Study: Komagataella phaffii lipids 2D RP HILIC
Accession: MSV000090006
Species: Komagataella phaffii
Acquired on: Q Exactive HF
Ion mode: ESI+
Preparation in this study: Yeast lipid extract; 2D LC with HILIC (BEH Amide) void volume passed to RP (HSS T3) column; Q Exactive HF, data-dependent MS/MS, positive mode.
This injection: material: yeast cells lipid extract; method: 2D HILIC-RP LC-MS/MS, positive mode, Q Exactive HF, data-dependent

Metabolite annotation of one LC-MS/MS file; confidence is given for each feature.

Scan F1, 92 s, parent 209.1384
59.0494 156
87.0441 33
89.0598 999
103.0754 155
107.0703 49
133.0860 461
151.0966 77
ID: The ion is C9H21O5+. Likely class: Organooxygen compounds.
Peaks: 59.0494 C3H7O+ loss of C6H14O4 | 89.0598 C4H9O2+ loss of C5H12O3 | 103.0754 C5H11O2+ loss of C4H10O3 | 107.0703 C4H11O3+ loss of C5H10O2 | 133.0860 C6H13O3+ loss of C3H8O2 | 151.0966 C6H15O4+ loss of C3H6O

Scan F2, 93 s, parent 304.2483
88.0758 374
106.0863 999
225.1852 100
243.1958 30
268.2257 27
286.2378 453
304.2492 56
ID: Likely formula C16H33NO4 ([M+H]+, ion C16H34NO4+). Likely class: Fatty Acyls.
Ranked candidates for C16H33NO4 [M+H]+: 0.11 O=C(CCCCCCCCCCCO)N(CCO)CCO (in silico) | 0.03 O=C(CCCCCCCCCCCO)OCCNCCO (in silico) | 0.86 something else
Peaks: 88.0758 C4H10NO+ | 106.0863 C4H12NO2+ loss of C12H22O2 | 225.1852 C14H25O2+ loss of C2H9NO2 | 286.2378 C16H32NO3+ loss of H2O | 304.2492 precursor

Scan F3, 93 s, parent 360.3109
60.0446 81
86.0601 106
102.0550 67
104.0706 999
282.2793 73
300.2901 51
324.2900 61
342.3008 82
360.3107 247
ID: Likely formula C20H41NO4 ([M+H]+, ion C20H42NO4+).
Peaks: 60.0446 C2H6NO+ | 86.0601 C4H8NO+ | 102.0550 C4H8NO2+ | 104.0706 C4H10NO2+ | 282.2793 C18H36NO+ loss of C2H6O3 | 300.2901 C18H38NO2+ loss of C2H4O2 | 324.2900 C20H38NO2+ loss of 2 H2O | 342.3008 C20H40NO3+ loss of H2O | 360.3107 precursor

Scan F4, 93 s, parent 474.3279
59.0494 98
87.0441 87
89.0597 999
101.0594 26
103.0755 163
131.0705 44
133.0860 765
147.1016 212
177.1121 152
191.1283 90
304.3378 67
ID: Likely formula C21H44O10 ([M+NH4]+, ion C21H48NO10+). Likely class: Organooxygen compounds.
Ranked candidates for C21H44O10 [M+NH4]+: 0.12 CCOCCOCCOCCOCCOCCOCCOCCOCCOCCOC | 0.88 something else
Peaks: 59.0494 C3H7O+ | 87.0441 C4H7O2+ | 89.0597 C4H9O2+ | 103.0755 C5H11O2+ | 131.0705 C6H11O3+ | 133.0860 C6H13O3+ | 147.1016 C7H15O3+ | 177.1121 C8H17O4+ | 191.1283 C9H19O4+

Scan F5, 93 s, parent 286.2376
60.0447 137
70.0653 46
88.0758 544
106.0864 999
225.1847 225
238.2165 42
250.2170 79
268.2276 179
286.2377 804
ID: The ion is C16H32NO3+.
Peaks: 60.0447 C2H6NO+ | 70.0653 C4H8N+ | 88.0758 C4H10NO+ loss of C12H22O2 | 106.0864 C4H12NO2+ loss of C12H20O | 225.1847 C14H25O2+ loss of C2H7NO | 238.2165 C15H28NO+ loss of CH4O2 | 250.2170 C16H28NO+ loss of 2 H2O | 268.2276 C16H30NO2+ loss of H2O | 286.2377 precursor

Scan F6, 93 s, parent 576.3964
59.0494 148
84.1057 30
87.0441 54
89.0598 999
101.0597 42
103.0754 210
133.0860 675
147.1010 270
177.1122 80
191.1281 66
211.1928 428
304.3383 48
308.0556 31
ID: The ion is C26H58NO12+. Likely class: Organooxygen compounds.
Peaks: 59.0494 C3H7O+ | 87.0441 C4H7O2+ | 89.0598 C4H9O2+ | 101.0597 C5H9O2+ | 103.0754 C5H11O2+ | 133.0860 C6H13O3+ | 147.1010 C7H15O3+ | 177.1122 C8H17O4+ | 191.1281 C9H19O4+

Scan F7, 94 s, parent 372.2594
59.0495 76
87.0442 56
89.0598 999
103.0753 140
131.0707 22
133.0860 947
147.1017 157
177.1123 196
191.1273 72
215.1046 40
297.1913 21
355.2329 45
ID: Likely formula C16H34O8 ([M+NH4]+, ion C16H38NO8+). Likely class: Organooxygen compounds.
Ranked candidates for C16H34O8 [M+NH4]+: 0.08 COCCOCCOCCOCCOCCOCCOCCOC | 0.06 CC(O)COC(C)COCCOCCOCCOCCOCCO (in silico) | 0.04 OCCCOCCOCCOCCOCCOCCOCCCO | 0.82 something else
Peaks: 59.0495 C3H7O+ | 87.0442 C4H7O2+ | 89.0598 C4H9O2+ | 103.0753 C5H11O2+ | 133.0860 C6H13O3+ | 147.1017 C7H15O3+ | 177.1123 C8H17O4+ loss of C8H21NO4 | 191.1273 C9H19O4+ loss of C7H19NO4 | 355.2329 C16H35O8+ loss of NH3

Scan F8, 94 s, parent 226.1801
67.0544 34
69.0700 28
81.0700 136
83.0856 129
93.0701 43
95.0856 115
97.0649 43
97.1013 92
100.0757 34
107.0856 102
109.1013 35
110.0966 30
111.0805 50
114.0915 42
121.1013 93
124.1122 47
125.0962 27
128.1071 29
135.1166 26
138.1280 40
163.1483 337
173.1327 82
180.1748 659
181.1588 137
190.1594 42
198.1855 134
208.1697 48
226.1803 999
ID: The ion is C13H24NO2+.
Peaks: 67.0544 C5H7+ loss of C8H17NO2 | 69.0700 C5H9+ loss of C8H15NO2 | 81.0700 C6H9+ loss of C7H15NO2 | 83.0856 C6H11+ loss of C7H13NO2 | 93.0701 C7H9+ loss of C6H15NO2 | 95.0856 C7H11+ loss of C6H13NO2 | 97.0649 C6H9O+ loss of C7H15NO | 97.1013 C7H13+ loss of C6H11NO2 | 100.0757 C5H10NO+ loss of C8H14O | 107.0856 C8H11+ loss of C5H13NO2 | 109.1013 C8H13+ loss of C5H11NO2 | 110.0966 C7H12N+ loss of C6H12O2 | 111.0805 C7H11O+ loss of C6H13NO | 114.0915 C6H12NO+ loss of C7H12O | 121.1013 C9H13+ loss of C4H11NO2 | 124.1122 C8H14N+ loss of C5H10O2 | 125.0962 C8H13O+ loss of C5H11NO | 128.1071 C7H14NO+ loss of C6H10O | 138.1280 C9H16N+ loss of C4H8O2 | 163.1483 C12H19+ loss of CH5NO2 | 173.1327 C13H17+ loss of 2 H2O + NH3 | 180.1748 C12H22N+ loss of CH2O2 | 181.1588 C12H21O+ loss of CH3NO | 190.1594 C13H20N+ loss of 2 H2O | 198.1855 C12H24NO+ loss of CO | 208.1697 C13H22NO+ loss of H2O | 226.1803 precursor

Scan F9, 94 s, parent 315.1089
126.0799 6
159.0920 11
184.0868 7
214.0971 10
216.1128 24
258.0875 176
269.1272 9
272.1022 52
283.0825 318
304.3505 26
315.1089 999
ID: Likely formula C15H14N4O4 ([M+H]+, ion C15H15N4O4+). Likely class: Pteridines and derivatives.
Peaks: 216.1128 C12H14N3O+ loss of C3HNO3 | 258.0875 C13H12N3O3+ loss of C2H3NO | 272.1022 C14H14N3O3+ loss of HNCO | 283.0825 C14H11N4O3+ loss of CH4O | 315.1089 precursor

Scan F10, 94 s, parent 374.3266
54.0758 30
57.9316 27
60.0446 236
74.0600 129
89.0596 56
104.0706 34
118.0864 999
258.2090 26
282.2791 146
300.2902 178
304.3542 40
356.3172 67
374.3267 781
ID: The ion is C21H44NO4+.
Peaks: 60.0446 C2H6NO+ | 74.0600 C3H8NO+ | 118.0864 C5H12NO2+ | 282.2791 C18H36NO+ loss of C3H8O3 | 300.2902 C18H38NO2+ loss of C3H6O2 | 356.3172 C21H42NO3+ loss of H2O | 374.3267 precursor

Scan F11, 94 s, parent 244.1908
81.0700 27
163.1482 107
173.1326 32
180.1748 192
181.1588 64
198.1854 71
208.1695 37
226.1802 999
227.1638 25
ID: Likely formula C13H25NO3 ([M+H]+, ion C13H26NO3+). Likely class: Fatty Acyls.
Ranked candidates for C13H25NO3 [M+H]+: 0.21 13-amino-13-oxotridecanoic acid, NC(=O)CCCCCCCCCCCC(=O)O (in silico) | 0.79 something else
Peaks: 163.1482 C12H19+ loss of CH7NO3 | 180.1748 C12H22N+ loss of CH2O2 + H2O | 181.1588 C12H21O+ loss of CH5NO2 | 198.1854 C12H24NO+ loss of CH2O2 | 226.1802 C13H24NO2+ loss of H2O

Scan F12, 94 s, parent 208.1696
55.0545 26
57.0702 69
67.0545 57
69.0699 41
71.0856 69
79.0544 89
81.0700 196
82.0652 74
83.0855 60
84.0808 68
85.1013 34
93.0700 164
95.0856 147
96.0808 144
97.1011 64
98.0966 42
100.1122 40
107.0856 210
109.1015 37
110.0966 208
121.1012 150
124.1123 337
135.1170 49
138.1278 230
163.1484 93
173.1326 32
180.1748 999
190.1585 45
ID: The ion is C13H22NO+.
Peaks: 57.0702 C4H9+ loss of C9H13NO | 67.0545 C5H7+ loss of C8H15NO | 69.0699 C5H9+ loss of C8H13NO | 71.0856 C5H11+ loss of C8H11NO | 79.0544 C6H7+ loss of C7H15NO | 81.0700 C6H9+ loss of C7H13NO | 82.0652 C5H8N+ loss of C8H14O | 83.0855 C6H11+ loss of C7H11NO | 84.0808 C5H10N+ loss of C8H12O | 93.0700 C7H9+ loss of C6H13NO | 95.0856 C7H11+ loss of C6H11NO | 96.0808 C6H10N+ loss of C7H12O | 97.1011 C7H13+ loss of C6H9NO | 98.0966 C6H12N+ loss of C7H10O | 107.0856 C8H11+ loss of C5H11NO | 110.0966 C7H12N+ loss of C6H10O | 121.1012 C9H13+ loss of C4H9NO | 124.1123 C8H14N+ loss of C5H8O | 135.1170 C10H15+ loss of C3H7NO | 138.1278 C9H16N+ loss of C4H6O | 163.1484 C12H19+ loss of CH3NO | 180.1748 C12H22N+ loss of CO | 190.1585 C13H20N+ loss of H2O

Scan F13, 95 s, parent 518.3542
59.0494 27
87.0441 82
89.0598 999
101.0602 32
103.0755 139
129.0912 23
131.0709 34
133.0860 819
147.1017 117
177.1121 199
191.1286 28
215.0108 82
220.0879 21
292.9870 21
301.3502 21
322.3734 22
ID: Likely formula C23H48O11 ([M+NH4]+, ion C23H52NO11+). Likely class: Organooxygen compounds.
Peaks: 87.0441 C4H7O2+ | 89.0598 C4H9O2+ | 103.0755 C5H11O2+ | 133.0860 C6H13O3+ | 147.1017 C7H15O3+ | 177.1121 C8H17O4+

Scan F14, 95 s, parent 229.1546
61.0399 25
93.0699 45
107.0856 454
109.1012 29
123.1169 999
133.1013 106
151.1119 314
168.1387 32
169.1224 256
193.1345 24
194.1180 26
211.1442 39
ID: Likely formula C11H20N2O3 ([M+H]+, ion C11H21N2O3+).
Peaks: 93.0699 C7H9+ loss of C4H12N2O3 | 107.0856 C8H11+ loss of C3H10N2O3 | 123.1169 C9H15+ loss of C2H6N2O3 | 133.1013 C10H13+ loss of CH8N2O3 | 151.1119 C10H15O+ loss of CH6N2O2 | 169.1224 C10H17O2+ loss of CH4N2O

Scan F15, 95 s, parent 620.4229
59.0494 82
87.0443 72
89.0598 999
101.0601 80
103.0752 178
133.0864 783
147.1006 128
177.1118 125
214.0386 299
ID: Likely formula C28H58O13 ([M+NH4]+, ion C28H62NO13+). Likely class: Organooxygen compounds.
Peaks: 59.0494 C3H7O+ | 87.0443 C4H7O2+ | 89.0598 C4H9O2+ | 101.0601 C5H9O2+ | 103.0752 C5H11O2+ | 133.0864 C6H13O3+ | 177.1118 C8H17O4+

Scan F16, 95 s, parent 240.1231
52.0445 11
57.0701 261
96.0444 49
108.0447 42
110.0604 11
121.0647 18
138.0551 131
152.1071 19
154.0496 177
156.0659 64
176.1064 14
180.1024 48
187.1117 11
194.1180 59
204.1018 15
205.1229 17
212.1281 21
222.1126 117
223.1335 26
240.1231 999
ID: Likely formula C12H17NO4 ([M+H]+, ion C12H18NO4+).
Peaks: 57.0701 C4H9+ loss of C8H9NO4 | 96.0444 C5H6NO+ loss of C7H12O3 | 108.0447 C6H6NO+ loss of C6H12O3 | 110.0604 C6H8NO+ loss of C6H10O3 | 121.0647 C8H9O+ loss of C4H9NO3 | 138.0551 C7H8NO2+ loss of C5H10O2 | 152.1071 C9H14NO+ loss of C3H4O3 | 154.0496 C7H8NO3+ loss of C5H10O | 156.0659 C7H10NO3+ loss of C5H8O | 176.1064 C11H14NO+ loss of CH2O2 + H2O | 180.1024 C10H14NO2+ loss of C2H4O2 | 194.1180 C11H16NO2+ loss of CH2O2 | 204.1018 C12H14NO2+ loss of 2 H2O | 212.1281 C11H18NO3+ loss of CO | 222.1126 C12H16NO3+ loss of H2O | 240.1231 precursor

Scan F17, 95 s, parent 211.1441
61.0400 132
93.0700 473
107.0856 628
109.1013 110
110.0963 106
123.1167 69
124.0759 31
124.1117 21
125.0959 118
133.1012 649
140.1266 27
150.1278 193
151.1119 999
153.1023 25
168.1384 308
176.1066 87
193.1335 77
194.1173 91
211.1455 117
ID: The ion is C11H19N2O2+.
Peaks: 93.0700 C7H9+ loss of C4H10N2O2 | 107.0856 C8H11+ loss of C3H8N2O2 | 109.1013 C8H13+ loss of C3H6N2O2 | 110.0963 C7H12N+ loss of C4H7NO2 | 123.1167 C9H15+ loss of C2H4N2O2 | 125.0959 C8H13O+ loss of C3H6N2O | 133.1012 C10H13+ loss of CH6N2O2 | 150.1278 C10H16N+ loss of CH3NO2 | 151.1119 C10H15O+ loss of CH4N2O | 168.1384 C10H18NO+ loss of HNCO | 176.1066 C11H14NO+ loss of H2O + NH3 | 193.1335 C11H17N2O+ loss of H2O | 194.1173 C11H16NO2+ loss of NH3 | 211.1455 precursor

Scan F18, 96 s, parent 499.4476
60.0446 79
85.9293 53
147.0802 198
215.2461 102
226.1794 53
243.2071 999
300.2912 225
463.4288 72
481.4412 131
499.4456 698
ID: The ion is C29H59N2O4+.
Peaks: 60.0446 C2H6NO+ | 147.0802 C10H11O+ | 226.1794 C13H24NO2+ | 243.2071 C13H27N2O2+ | 300.2912 C18H38NO2+ loss of C11H21NO2 | 499.4456 precursor

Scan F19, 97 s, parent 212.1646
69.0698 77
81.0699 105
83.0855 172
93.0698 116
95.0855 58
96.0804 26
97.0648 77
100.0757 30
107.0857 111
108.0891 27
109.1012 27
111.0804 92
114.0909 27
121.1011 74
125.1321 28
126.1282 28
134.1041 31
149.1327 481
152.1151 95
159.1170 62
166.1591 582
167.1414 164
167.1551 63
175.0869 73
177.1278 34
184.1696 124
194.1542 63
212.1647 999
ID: The ion is C12H22NO2+.
Peaks: 69.0698 C5H9+ loss of C7H13NO2 | 81.0699 C6H9+ loss of C6H13NO2 | 83.0855 C6H11+ loss of C6H11NO2 | 93.0698 C7H9+ loss of C5H13NO2 | 95.0855 C7H11+ loss of C5H11NO2 | 96.0804 C6H10N+ loss of C6H12O2 | 97.0648 C6H9O+ loss of C6H13NO | 100.0757 C5H10NO+ loss of C7H12O | 107.0857 C8H11+ loss of C4H11NO2 | 109.1012 C8H13+ loss of C4H9NO2 | 111.0804 C7H11O+ loss of C5H11NO | 114.0909 C6H12NO+ loss of C6H10O | 121.1011 C9H13+ loss of C3H9NO2 | 125.1321 C9H17+ loss of C3H5NO2 | 126.1282 C8H16N+ loss of C4H6O2 | 149.1327 C11H17+ loss of CH5NO2 | 159.1170 C12H15+ loss of 2 H2O + NH3 | 166.1591 C11H20N+ loss of CH2O2 | 177.1278 C12H17O+ loss of H2O + NH3 | 184.1696 C11H22NO+ loss of CO | 194.1542 C12H20NO+ loss of H2O | 212.1647 precursor

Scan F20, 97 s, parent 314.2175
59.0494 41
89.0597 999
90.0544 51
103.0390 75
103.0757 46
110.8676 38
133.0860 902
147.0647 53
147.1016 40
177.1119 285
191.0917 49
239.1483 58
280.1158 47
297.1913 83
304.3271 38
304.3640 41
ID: Likely formula C13H28O7 ([M+NH4]+, ion C13H32NO7+). Likely class: Organooxygen compounds.
Ranked candidates for C13H28O7 [M+NH4]+: 0.30 hexaethylene glycol monomethyl ether, COCCOCCOCCOCCOCCOCCO | 0.25 OCCCOCCOCCOCCOCCOCCO | 0.07 CC(O)COCCOCCOCCOCCOCCO | 0.38 something else
Peaks: 59.0494 C3H7O+ | 89.0597 C4H9O2+ | 103.0390 C4H7O3+ | 103.0757 C5H11O2+ | 133.0860 C6H13O3+ loss of C7H19NO4 | 147.0647 C6H11O4+ loss of C7H21NO3 | 147.1016 C7H15O3+ loss of C6H17NO4 | 239.1483 C10H23O6+ loss of C3H9NO | 297.1913 C13H29O7+ loss of NH3

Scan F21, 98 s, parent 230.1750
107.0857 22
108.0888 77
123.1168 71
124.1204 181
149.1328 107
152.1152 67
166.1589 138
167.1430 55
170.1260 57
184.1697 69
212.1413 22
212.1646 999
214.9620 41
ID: Likely formula C12H23NO3 ([M+H]+, ion C12H24NO3+). Likely class: Fatty Acyls.
Ranked candidates for C12H23NO3 [M+H]+: 0.21 12-amino-12-oxododecanoic acid, NC(=O)CCCCCCCCCCC(=O)O (in silico) | 0.79 something else
Peaks: 123.1168 C9H15+ loss of C3H9NO3 | 149.1328 C11H17+ loss of CH7NO3 | 166.1589 C11H20N+ loss of CH2O2 + H2O | 167.1430 C11H19O+ loss of CH5NO2 | 184.1697 C11H22NO+ loss of CH2O2 | 212.1646 C12H22NO2+ loss of H2O

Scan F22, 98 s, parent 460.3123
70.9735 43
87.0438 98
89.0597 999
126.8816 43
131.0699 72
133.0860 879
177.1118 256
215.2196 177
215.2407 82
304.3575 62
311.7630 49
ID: Likely formula C20H42O10 ([M+NH4]+, ion C20H46NO10+). Likely class: Organooxygen compounds.
Ranked candidates for C20H42O10 [M+NH4]+: 0.48 OCCOCCOCCOCCOCCCCOCCOCCOCCOCCO | 0.08 PEG-10EO, CCOCCOCCOCCOCCOCCOCCOCCOCCOCCO | 0.44 something else
Peaks: 87.0438 C4H7O2+ | 89.0597 C4H9O2+ | 131.0699 C6H11O3+ | 133.0860 C6H13O3+ | 177.1118 C8H17O4+
